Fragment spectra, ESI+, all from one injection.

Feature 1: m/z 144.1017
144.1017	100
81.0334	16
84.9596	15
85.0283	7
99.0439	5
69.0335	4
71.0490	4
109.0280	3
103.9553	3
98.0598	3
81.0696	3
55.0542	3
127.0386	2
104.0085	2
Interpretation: The ion is C7H14NO2+. Confidence 0.95. Elutes at 1.6 min.
Peaks: 55.0542 = C4H7+ | 69.0335 = C4H5O+ | 71.0490 = C4H7O+ | 81.0334 = C5H5O+ | 81.0696 = C6H9+ | 85.0283 = C4H5O2+ | 98.0598 = C5H8NO+ | 99.0439 = C5H7O2+ | 144.1017 = C7H14NO2+ precursor

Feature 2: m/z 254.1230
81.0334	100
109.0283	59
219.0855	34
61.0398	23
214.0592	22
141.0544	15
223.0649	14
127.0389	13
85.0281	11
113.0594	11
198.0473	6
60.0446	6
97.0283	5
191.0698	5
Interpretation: The ion is C9H20NO7+. Confidence 0.93. Elutes at 1.6 min.
Structure candidates for C9H16O7 [M+NH4]+, most likely first: COC1C(O)C(O)C(O)C(O)C1OC(C)=O 0.14 | COC1OC(CO)C(OC(C)=O)C(O)C1O 0.12 | [(3R,6R)-3,4,6-trihydroxy-5-methoxyoxan-2-yl]methyl acetate, COC1C(O)OC(COC(C)=O)C(O)C1O 0.11 | methyl 6-O-acetyl-galactoside, COC1OC(COC(C)=O)C(O)C(O)C1O 0.07 | other 0.56
Peaks: 81.0334 = C5H5O+ | 85.0281 = C4H5O2+ | 97.0283 = C5H5O2+ | 109.0283 = C6H5O2+ | 113.0594 = C6H9O2+ | 127.0389 = C6H7O3+ | 141.0544 = C7H9O3+ | 219.0855 = C9H15O6+

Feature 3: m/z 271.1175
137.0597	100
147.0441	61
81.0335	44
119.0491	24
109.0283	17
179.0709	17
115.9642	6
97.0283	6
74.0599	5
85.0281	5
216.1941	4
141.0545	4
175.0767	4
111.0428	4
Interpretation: C13H19O6+; most likely C13H18O6 as [M+H]+. No structure assigned. Confidence 0.93. Elutes at 1.6 min.
Peaks: 81.0335 = C5H5O+ | 85.0281 = C4H5O2+ | 97.0283 = C5H5O2+ | 109.0283 = C6H5O2+ | 119.0491 = C8H7O+ | 137.0597 = C8H9O2+ | 141.0545 = C7H9O3+ | 147.0441 = C9H7O2+ | 179.0709 = C10H11O3+

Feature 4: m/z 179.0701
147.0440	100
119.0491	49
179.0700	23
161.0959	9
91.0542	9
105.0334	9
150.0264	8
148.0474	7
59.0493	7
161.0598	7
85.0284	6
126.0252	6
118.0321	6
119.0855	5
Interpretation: The ion is C10H11O3+. Class: Cinnamic acids and derivatives. Confidence 1.00. Elutes at 1.6 min.
Peaks: 59.0493 = C3H7O+ | 85.0284 = C4H5O2+ | 91.0542 = C7H7+ | 105.0334 = C7H5O+ | 119.0491 = C8H7O+ | 147.0440 = C9H7O2+ | 161.0598 = C10H9O2+ | 179.0700 = C10H11O3+ precursor

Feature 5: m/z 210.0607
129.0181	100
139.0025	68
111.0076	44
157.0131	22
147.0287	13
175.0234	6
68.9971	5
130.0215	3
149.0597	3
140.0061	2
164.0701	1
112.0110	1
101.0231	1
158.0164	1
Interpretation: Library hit: Citric acid; C6H8O7; [M+NH4]+; OC(=O)CC(O)(CC(=O)O)C(=O)O. Class: Organic acids and derivatives > Carboxylic acids and derivatives. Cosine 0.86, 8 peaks. Elutes at 1.7 min.
Peaks: 68.9971 = C3HO2+ | 111.0076 = C5H3O3+ | 129.0181 = C5H5O4+ | 147.0287 = C5H7O5+ | 157.0131 = C6H5O5+ | 175.0234 = C6H7O6+

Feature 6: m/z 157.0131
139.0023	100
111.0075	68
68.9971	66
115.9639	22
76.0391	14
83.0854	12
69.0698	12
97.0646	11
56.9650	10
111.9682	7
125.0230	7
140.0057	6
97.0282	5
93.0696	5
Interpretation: The ion is C6H5O5+. May be an in-source fragment. Confidence 1.00. Elutes at 1.8 min.
Peaks: 68.9971 = C3HO2+ | 111.0075 = C5H3O3+

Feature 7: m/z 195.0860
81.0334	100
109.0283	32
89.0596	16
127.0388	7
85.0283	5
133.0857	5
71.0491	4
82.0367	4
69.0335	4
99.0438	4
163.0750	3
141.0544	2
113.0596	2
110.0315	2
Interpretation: The ion is C7H15O6+. Confidence 1.00. Elutes at 1.8 min.
Peaks: 71.0491 = C4H7O+ | 81.0334 = C5H5O+ | 85.0283 = C4H5O2+ | 89.0596 = C4H9O2+ | 109.0283 = C6H5O2+ | 127.0388 = C6H7O3+ | 133.0857 = C6H13O3+

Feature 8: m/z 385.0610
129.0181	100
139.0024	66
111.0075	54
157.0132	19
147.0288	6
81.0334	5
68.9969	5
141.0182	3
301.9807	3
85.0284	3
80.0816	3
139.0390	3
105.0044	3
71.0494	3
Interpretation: The ion is C12H17O14+. Class: Carboxylic acids and derivatives. Confidence 1.00. Elutes at 1.8 min.
Structure candidates, most likely first: Citric acid, O=C(O)CC(O)(CC(=O)O)C(=O)O as [2M+H]+ 0.30 | O=C(O)CC(O)(CC(=O)OC(C(=O)O)C(O)C(O)C(O)C(=O)O)C(=O)O as [M+H]+ 0.15 | 2-[(3R)-3,5,5-trihydroxy-2-oxooxolan-3-yl]acetic acid, O=C(O)CC1(O)CC(O)(O)OC1=O as [2M+H]+ 0.04 | other 0.51
Peaks: 68.9969 = C3HO2+ | 81.0334 = C5H5O+ | 111.0075 = C5H3O3+ | 129.0181 = C5H5O4+ | 147.0288 = C5H7O5+ | 157.0132 = C6H5O5+

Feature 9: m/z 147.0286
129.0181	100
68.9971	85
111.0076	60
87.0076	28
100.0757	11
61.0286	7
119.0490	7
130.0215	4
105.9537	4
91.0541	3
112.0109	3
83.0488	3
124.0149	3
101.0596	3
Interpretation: The ion is C5H7O5+. May be an in-source fragment. Confidence 1.00. Elutes at 1.8 min.
Peaks: 61.0286 = C2H5O2+ | 68.9971 = C3HO2+ | 87.0076 = C3H3O3+ | 111.0076 = C5H3O3+ | 129.0181 = C5H5O4+

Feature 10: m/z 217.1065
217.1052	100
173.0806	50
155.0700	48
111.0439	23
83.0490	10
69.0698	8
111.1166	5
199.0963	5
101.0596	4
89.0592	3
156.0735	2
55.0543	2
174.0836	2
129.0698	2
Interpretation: No annotation. Elutes at 1.8 min.

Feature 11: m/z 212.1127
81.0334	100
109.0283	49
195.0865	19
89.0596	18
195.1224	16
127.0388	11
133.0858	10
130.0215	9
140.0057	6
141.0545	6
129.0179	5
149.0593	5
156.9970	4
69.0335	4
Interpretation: C7H18NO6+; most likely C7H14O6 as [M+NH4]+. No structure assigned. Class: Organooxygen compounds. Confidence 0.97. Elutes at 1.8 min.
Structure candidates for C7H14O6 [M+NH4]+, most likely first: Quebrachitol, COC1C(O)C(O)C(O)C(O)C1O 0.35 | COC1C(O)C(O)C(O)C1(O)CO (in silico) 0.03 | other 0.62
Peaks: 69.0335 = C4H5O+ | 81.0334 = C5H5O+ | 89.0596 = C4H9O2+ | 109.0283 = C6H5O2+ | 127.0388 = C6H7O3+ | 133.0858 = C6H13O3+ | 141.0545 = C7H9O3+ | 195.0865 = C7H15O6+

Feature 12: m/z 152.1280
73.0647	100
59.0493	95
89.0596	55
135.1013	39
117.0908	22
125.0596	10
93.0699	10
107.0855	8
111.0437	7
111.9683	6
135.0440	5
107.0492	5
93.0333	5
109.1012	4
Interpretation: C6H18NO3+; most likely C6H14O3 as [M+NH4]+. No structure assigned. Class: Organooxygen compounds. Confidence 0.92. Elutes at 1.9 min.
Peaks: 59.0493 = C3H7O+ | 73.0647 = C4H9O+ | 89.0596 = C4H9O2+ | 117.0908 = C6H13O2+ | 135.1013 = C6H15O3+

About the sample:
Listed for the study as a whole: Aspergillaceae sp., Meruliaceae sp.
Mass spectrometer: Q Exactive Plus
Sample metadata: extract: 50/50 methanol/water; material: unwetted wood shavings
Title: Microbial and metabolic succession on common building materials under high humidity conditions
